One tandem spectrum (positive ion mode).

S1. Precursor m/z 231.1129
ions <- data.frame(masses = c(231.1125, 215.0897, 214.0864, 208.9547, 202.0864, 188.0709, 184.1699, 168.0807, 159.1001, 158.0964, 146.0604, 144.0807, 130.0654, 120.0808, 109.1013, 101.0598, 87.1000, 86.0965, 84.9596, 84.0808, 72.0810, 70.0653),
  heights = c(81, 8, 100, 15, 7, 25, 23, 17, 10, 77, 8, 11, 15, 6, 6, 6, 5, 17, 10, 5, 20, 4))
[M+H]+ of C13H14N2O2. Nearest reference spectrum Tetrahydroharman-3-carboxylic acid, CC1NC(C(=O)O)Cc2c1[nH]c1ccccc21; the fit is partial, so an isomer is as likely. Retention 2.2 min.

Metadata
Sample origin: Homo sapiens
MS platform: Q Exactive
Preparation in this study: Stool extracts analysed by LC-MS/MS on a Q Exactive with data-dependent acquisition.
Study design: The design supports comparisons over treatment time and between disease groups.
Clinical group: ulcerative colitis
Time: week 6
Material: feces
Title: Untargeted Metabolomics Samples UCSD
